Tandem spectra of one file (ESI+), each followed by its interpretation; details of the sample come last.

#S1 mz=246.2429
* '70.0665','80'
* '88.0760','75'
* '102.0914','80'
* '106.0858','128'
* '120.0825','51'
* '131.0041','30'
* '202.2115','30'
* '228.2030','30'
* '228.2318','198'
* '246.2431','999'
The ion is C14H32NO2+. Elutes at 5.1 min.

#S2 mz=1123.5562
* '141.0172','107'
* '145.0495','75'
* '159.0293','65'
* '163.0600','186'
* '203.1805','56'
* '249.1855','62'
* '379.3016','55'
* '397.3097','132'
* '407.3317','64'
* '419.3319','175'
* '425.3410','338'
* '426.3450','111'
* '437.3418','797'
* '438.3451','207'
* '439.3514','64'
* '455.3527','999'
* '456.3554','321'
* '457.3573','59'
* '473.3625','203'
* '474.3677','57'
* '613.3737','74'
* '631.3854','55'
C53H87O25+; most likely C53H86O25 as [M+H]+. No structure assigned. Elutes at 4.2 min.
Possible structures for C53H86O25 [M+H]+ (probability): CC1(C)CC(O)C2(CO)C(O)CC3(C)C(=CCC4C5(C)CCC(OC6OC(C(=O)O)C(O)C(OC7OCC(O)C(O)C7OC7OC(CO)C(O)C(O)C7O)C6OC6OC(CO)C(O)C(O)C6O)C(C)(CO)C5CCC43C)C2C1, p=0.11 | other, p=0.89

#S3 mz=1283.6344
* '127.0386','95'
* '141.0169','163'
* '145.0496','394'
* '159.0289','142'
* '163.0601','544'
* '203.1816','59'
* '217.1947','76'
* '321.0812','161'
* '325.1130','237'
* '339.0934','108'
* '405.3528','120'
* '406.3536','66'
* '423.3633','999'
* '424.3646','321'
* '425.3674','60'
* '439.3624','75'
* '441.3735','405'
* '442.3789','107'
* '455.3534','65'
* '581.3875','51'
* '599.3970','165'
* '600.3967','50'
C60H99O29+; most likely C60H98O29 as [M+H]+. No structure assigned. Elutes at 4.4 min.

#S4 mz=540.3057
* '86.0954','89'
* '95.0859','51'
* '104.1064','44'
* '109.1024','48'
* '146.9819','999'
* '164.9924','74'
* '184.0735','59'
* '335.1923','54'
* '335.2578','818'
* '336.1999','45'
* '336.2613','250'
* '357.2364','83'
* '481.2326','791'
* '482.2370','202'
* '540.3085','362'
C26H48NNaO7P+; most likely C26H48NO7P as [M+Na]+. No structure assigned. Elutes at 6.4 min.

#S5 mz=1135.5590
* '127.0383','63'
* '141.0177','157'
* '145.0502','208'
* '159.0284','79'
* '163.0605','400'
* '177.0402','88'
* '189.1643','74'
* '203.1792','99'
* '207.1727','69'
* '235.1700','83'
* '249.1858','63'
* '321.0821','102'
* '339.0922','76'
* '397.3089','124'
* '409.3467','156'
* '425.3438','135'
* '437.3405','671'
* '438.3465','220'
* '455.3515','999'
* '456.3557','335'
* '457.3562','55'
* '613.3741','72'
C54H87O25+; most likely C54H86O25 as [M+H]+. No structure assigned. Elutes at 5.4 min.

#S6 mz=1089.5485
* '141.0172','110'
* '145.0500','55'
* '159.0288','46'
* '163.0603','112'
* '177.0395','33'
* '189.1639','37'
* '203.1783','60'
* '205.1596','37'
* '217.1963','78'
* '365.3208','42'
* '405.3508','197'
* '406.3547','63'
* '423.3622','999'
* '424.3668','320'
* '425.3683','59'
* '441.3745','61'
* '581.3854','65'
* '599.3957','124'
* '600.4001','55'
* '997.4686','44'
The ion is C53H85O23+. Elutes at 5.7 min.

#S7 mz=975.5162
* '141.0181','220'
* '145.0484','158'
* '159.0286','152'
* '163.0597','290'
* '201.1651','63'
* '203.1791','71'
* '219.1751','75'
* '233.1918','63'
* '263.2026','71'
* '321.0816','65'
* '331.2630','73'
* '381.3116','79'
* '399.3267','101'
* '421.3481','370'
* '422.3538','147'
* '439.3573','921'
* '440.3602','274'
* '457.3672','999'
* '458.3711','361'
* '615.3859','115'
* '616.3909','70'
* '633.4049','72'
C48H79O20+; most likely C48H78O20 as [M+H]+. No structure assigned. Elutes at 4.2 min.

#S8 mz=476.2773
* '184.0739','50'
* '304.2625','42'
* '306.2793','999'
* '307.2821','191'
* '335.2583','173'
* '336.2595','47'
The ion is C23H43NO7P+. Elutes at 6.5 min.

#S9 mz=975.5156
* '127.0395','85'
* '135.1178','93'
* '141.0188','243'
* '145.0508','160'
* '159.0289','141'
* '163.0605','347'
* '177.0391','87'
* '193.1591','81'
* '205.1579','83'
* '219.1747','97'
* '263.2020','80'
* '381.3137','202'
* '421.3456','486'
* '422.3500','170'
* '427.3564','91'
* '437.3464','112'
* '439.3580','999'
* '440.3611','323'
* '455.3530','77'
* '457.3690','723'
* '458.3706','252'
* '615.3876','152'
C48H79O20+; most likely C48H78O20 as [M+H]+. No structure assigned. Elutes at 5.2 min.

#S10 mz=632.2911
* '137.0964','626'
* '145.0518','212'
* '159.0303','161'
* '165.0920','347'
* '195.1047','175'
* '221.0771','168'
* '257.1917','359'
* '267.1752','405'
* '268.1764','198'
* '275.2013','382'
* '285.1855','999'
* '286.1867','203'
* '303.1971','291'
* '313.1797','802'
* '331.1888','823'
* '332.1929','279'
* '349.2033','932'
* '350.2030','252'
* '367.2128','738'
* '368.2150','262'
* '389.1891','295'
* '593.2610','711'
The ion is C29H46NO14+. Elutes at 4.2 min.

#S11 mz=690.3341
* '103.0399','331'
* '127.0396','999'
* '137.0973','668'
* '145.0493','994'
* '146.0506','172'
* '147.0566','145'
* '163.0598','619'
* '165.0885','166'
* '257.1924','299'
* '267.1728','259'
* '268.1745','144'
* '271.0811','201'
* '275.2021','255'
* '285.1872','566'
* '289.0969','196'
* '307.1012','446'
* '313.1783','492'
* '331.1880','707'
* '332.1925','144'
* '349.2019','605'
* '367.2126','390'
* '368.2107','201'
C32H52NO15+; most likely C32H48O15 as [M+NH4]+. No structure assigned. Elutes at 4.2 min.

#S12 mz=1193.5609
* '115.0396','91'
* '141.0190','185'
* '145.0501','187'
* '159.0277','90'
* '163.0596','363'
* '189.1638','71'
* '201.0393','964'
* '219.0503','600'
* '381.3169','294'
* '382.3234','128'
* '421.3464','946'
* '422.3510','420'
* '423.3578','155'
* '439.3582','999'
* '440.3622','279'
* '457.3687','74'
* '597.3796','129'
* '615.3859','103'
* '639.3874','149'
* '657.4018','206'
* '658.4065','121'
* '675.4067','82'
The ion is C56H89O27+. Elutes at 5.0 min.

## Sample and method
Source given for the study: food metagenome
Mass spectrometer: maXis
Preparation in this study: Ethanol extraction of food samples; C18 reversed-phase UHPLC, Bruker maXis Impact QTOF, positive-mode data-dependent LC-MS/MS.
Study design: Grain, plant, animal-feed and complex food samples from the Global FoodOmics project were profiled by untargeted LC-MS/MS. The design is a survey of many different foods with no intervention.
Sample metadata: extract: ethanol; material: White_beans_dry_cooked_NS_as_to_fat_added_in_cooking; food description: white bean uncooked; method: C18 RP-UHPLC, positive mode LC-MS/MS, Bruker maXis Impact
Study: GFOP - Food - Plate22 grain complex
MassIVE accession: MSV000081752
